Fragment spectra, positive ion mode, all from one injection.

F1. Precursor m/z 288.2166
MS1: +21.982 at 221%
85.029 85 C4H5O2+
99.045 40 C5H7O2+
208.121 21
288.216 100 C15H30NO4+ (precursor)
-> Composition C15H30NO4+; not identified further. It comes off at 527 s. Energy setting: 32.

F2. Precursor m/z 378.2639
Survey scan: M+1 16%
107.086 2 C8H11+
176.107 2 C11H14NO+
360.254 3 C22H34NO3+ (loss of H2O)
378.266 100 C22H36NO4+ (precursor)
-> Composition C22H36NO4+; not identified further. It comes off at 527 s. Energy setting: 32.

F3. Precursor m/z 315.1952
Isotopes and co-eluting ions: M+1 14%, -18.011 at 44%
93.071 6 C7H9+
131.086 6 C10H11+
143.087 7 C11H11+
145.101 7 C11H13+
171.117 9 C13H15+
173.095 8
181.101 6 C14H13+
183.119 6
185.096 10 C13H13O+
187.113 8 C13H15O+
195.117 8 C15H15+
197.134 11
199.112 9 C14H15O+
213.127 7 C15H17O+
231.138 8 C15H19O2+ (loss of C5H8O)
243.140 10
251.182 7
269.190 6 C19H25O+ (loss of CH2O2)
279.172 19
297.184 45 C20H25O2+ (loss of H2O)
301.062 18
315.197 100 C20H27O3+ (precursor)
-> Composition C20H27O3+; not identified further. It comes off at 528 s. Energy setting: 32.

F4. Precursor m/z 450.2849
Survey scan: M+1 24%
50.029 2
72.080 2 C4H10N+
81.070 7 C6H9+
95.086 2 C7H11+
99.081 3 C6H11O+
106.065 2 C7H8N+
107.072 2
124.076 5 C7H10NO+
142.087 2
162.128 6 C11H16N+
170.082 13 C8H12NO3+
201.123 1
207.126 4 C12H17NO2+•
208.133 4 C12H18NO2+
288.197 5
291.805 2
334.201 20 C19H28NO4+
386.263 2
404.282 2
414.266 3 C25H36NO4+ (loss of 2 H2O)
432.274 11 C25H38NO5+ (loss of H2O)
450.285 100 C25H40NO6+ (precursor)
-> Ion formula probably C25H40NO6+. It comes off at 530 s. Energy setting: 32.

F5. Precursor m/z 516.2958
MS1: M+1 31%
93.069 1 C7H9+
110.070 1
119.049 1 C8H7O+
120.081 1 C8H10N+
121.065 1 C8H9O+
123.045 1 C7H7O2+
129.066 1
136.076 2 C8H10NO+
147.044 1 C9H7O2+
166.072 1 C5H12NO5+
187.112 1 C13H15O+
236.163 1
324.197 1
334.235 1
340.194 2
350.228 1
352.249 1 C20H34NO4+
386.198 1 C22H28NO5+
452.281 3 C28H38NO4+ (loss of CH2O2 + H2O)
470.290 9 C28H40NO5+ (loss of CH2O2)
498.284 5 C29H40NO6+ (loss of H2O)
516.296 100 C29H42NO7+ (precursor)
-> C29H42NO7+; most likely C29H41NO7 as [M+H]+. No structure assigned. It comes off at 530 s. Energy setting: 32.

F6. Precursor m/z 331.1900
60.081 12
67.054 23 C5H7+
68.058 9
85.029 14 C4H5O2+
86.032 5
109.101 100 C8H13+
110.105 82
127.112 51 C8H15O+
128.115 46
145.048 7
271.157 5
272.157 20
295.169 6 C20H23O2+ (loss of 2 H2O)
313.179 15 C20H25O3+ (loss of H2O)
-> Composition C20H27O4+; not identified further. It comes off at 530 s. Energy setting: 32.

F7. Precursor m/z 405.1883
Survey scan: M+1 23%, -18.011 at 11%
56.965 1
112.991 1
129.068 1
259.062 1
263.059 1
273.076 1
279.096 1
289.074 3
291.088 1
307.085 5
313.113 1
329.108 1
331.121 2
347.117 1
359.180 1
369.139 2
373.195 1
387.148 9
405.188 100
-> No confident match or formula. It comes off at 531 s. Energy setting: 32.

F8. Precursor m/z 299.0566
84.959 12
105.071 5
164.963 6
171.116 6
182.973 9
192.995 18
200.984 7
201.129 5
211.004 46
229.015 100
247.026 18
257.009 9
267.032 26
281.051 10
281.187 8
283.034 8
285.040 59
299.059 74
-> Unknown. It comes off at 532 s. Energy setting: 32.

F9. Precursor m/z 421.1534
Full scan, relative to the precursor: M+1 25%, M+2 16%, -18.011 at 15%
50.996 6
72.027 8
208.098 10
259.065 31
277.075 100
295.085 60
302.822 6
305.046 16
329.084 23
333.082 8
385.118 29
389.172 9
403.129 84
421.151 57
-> Unknown. It comes off at 532 s. Energy setting: 32.

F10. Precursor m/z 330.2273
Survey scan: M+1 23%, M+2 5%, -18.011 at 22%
60.081 7 C3H10N+
67.054 13 C5H7+
85.029 7 C4H5O2+
109.101 67 C8H13+
127.112 42 C8H15O+
144.102 3 C7H14NO2+
271.154 8 C14H23O5+ (loss of C3H9N)
330.228 100 C17H32NO5+ (precursor)
-> C17H32NO5+; most likely C17H31NO5 as [M+H]+. No structure assigned. It comes off at 533 s. Energy setting: 32.

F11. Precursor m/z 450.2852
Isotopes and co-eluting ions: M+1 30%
50.029 3
50.034 1
72.081 2 C4H10N+
81.070 5 C6H9+
85.065 1 C5H9O+
99.080 2 C6H11O+
107.073 2 C7H9N+•
146.097 1 C10H12N+
162.128 5 C11H16N+
165.078 1
206.118 1 C12H16NO2+
207.125 4 C12H17NO2+•
208.133 4 C12H18NO2+
233.142 2
276.197 3 C17H26NO2+
288.194 5
334.201 18 C19H28NO4+
334.285 1
386.265 1
404.279 11 C24H38NO4+ (loss of CH2O2)
432.272 4
450.285 100 C25H40NO6+ (precursor)
-> Ion formula probably C25H40NO6+. It comes off at 533 s. Energy setting: 32.

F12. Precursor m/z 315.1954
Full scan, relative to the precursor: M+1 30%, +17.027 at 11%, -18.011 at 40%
129.070 10 C10H9+
131.086 8 C10H11+
143.085 12 C11H11+
145.102 8 C11H13+
155.087 9
157.102 9 C12H13+
169.103 7
171.118 9 C13H15+
181.101 7 C14H13+
183.118 8 C14H15+
185.096 9 C13H13O+
187.113 7 C13H15O+
195.119 10
197.132 8 C15H17+
213.129 7
221.132 8
239.144 8 C17H19O+ (loss of C3H8O2)
257.153 32 C17H21O2+ (loss of C3H6O)
279.174 16 C20H23O+ (loss of 2 H2O)
297.186 47 C20H25O2+ (loss of H2O)
301.061 15
315.197 100 C20H27O3+ (precursor)
-> Composition C20H27O3+; not identified further. It comes off at 533 s. Energy setting: 32.

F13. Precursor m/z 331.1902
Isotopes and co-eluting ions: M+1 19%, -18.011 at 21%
69.070 26 C5H9+
97.064 6 C6H9O+
131.049 11 C9H7O+
133.065 7 C9H9O+
159.043 9 C10H7O2+
159.080 6 C11H11O+
185.097 10 C13H13O+
197.097 16 C14H13O+
199.111 19 C14H15O+
201.128 26 C14H17O+
203.107 16 C13H15O2+
207.080 9
211.111 12 C15H15O+
215.107 7 C14H15O2+
217.122 24 C14H17O2+
225.089 9
229.122 17 C15H17O2+
253.116 6
277.160 8
295.169 31 C20H23O2+ (loss of 2 H2O)
313.180 100 C20H25O3+ (loss of H2O)
331.189 73 C20H27O4+ (precursor)
-> Composition C20H27O4+; not identified further. It comes off at 534 s. Energy setting: 32.

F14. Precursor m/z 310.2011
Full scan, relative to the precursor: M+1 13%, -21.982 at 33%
60.081 5 C3H10N+
81.071 6 C6H9+
85.028 100 C4H5O2+
96.938 5
121.102 13 C9H13+
131.086 6 C10H11+
149.097 8 C10H13O+
157.051 8
208.887 6
236.879 5
251.127 25 C14H19O4+ (loss of C3H9N)
263.899 6
264.876 12
284.888 5
296.918 7
310.204 83 C17H28NO4+ (precursor)
-> Level 3: CAR 10:3 | C17H27NO4 | [M+H]+. It comes off at 535 s. Energy setting: 32.

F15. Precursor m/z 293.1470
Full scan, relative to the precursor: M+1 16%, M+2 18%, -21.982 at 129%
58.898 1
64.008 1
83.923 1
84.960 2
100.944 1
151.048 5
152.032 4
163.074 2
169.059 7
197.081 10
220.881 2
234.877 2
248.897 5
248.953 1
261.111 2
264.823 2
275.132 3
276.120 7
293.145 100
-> Unassigned. It comes off at 535 s. Energy setting: 32.

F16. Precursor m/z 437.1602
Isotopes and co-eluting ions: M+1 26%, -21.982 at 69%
337.175 12
355.188 100 C20H28NaO4+ (loss of H2O3S)
387.144 7 C16H28NaO7S+ (loss of C4H2)
405.161 10
419.142 5
-> C20H30NaO7S+; most likely C20H30O7S as [M+Na]+. No structure assigned. It comes off at 536 s. Energy setting: 32.

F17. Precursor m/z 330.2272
60.081 7 C3H10N+
67.054 13 C5H7+
81.069 5 C6H9+
85.028 43 C4H5O2+
85.066 4 C5H9O+
109.102 43 C8H13+
127.112 25 C8H15O+
185.096 7
199.110 7
201.126 5
211.108 4
271.156 6
295.169 10
313.181 19
330.231 100 C17H32NO5+ (precursor)
-> Level 3: CAR 10:1;O | C17H31NO5 | [M+H]+. It comes off at 536 s. Energy setting: 32.

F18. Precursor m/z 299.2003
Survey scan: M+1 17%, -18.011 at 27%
105.070 3 C8H9+
129.071 5
131.086 6 C10H11+
143.085 6 C11H11+
145.102 4 C11H13+
157.103 7
169.102 5 C13H13+
171.117 14 C13H15+
183.117 6 C14H15+
185.095 3
185.133 6 C14H17+
197.097 4 C14H13O+
197.134 3
199.113 5 C14H15O+
201.129 4
229.015 4
263.180 7 C20H23+ (loss of 2 H2O)
281.050 7
281.190 17 C20H25O+ (loss of H2O)
283.039 5
285.030 6
299.201 100 C20H27O2+ (precursor)
-> Composition C20H27O2+; not identified further. It comes off at 536 s. Energy setting: 32.

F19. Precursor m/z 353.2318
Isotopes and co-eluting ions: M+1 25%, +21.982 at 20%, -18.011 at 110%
81.070 24 C6H9+
85.065 18 C5H9O+
97.065 18 C6H9O+
111.082 19
129.071 14
131.086 24 C10H11+
143.086 20 C11H11+
145.101 20 C11H13+
157.101 16 C12H13+
159.116 15 C12H15+
169.101 19 C13H13+
171.117 37 C13H15+
183.118 15
185.133 15 C14H17+
187.111 15 C13H15O+
205.121 16
255.172 15
273.184 26 C18H25O2+ (loss of C2H8O3)
281.190 30 C20H25O+ (loss of H8O4)
299.202 58 C20H27O2+ (loss of 3 H2O)
317.212 100 C20H29O3+ (loss of 2 H2O)
335.220 26
-> Composition C20H33O5+; not identified further. It comes off at 537 s. Energy setting: 32.

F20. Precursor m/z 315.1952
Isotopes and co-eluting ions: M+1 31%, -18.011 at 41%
129.071 10 C10H9+
131.086 9 C10H11+
143.086 8 C11H11+
145.102 7
155.086 8 C12H11+
157.101 10 C12H13+
169.100 12 C13H13+
171.118 9
173.097 7
183.118 7 C14H15+
185.096 9 C13H13O+
187.112 7 C13H15O+
195.117 12 C15H15+
197.134 7
201.129 7
213.127 10 C15H17O+
239.142 10
257.153 24 C17H21O2+ (loss of C3H6O)
279.177 14
297.185 45 C20H25O2+ (loss of H2O)
301.061 8
315.196 100 C20H27O3+ (precursor)
-> Composition C20H27O3+; not identified further. It comes off at 538 s. Energy setting: 32.

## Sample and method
Organism or sample type: Homo sapiens
Mass spectrometer: Thermo Q Exactive HF-X Orbitrap
Sample metadata: material: seminal plasma; birth outcome: Not-live birth; clinical group: normal semen quality; seminal quality: NSQ; chromatography: Reversed phase; Acquity UPLC HSS T3 C18 (100 x 2.1mm, 1.8um)
Title: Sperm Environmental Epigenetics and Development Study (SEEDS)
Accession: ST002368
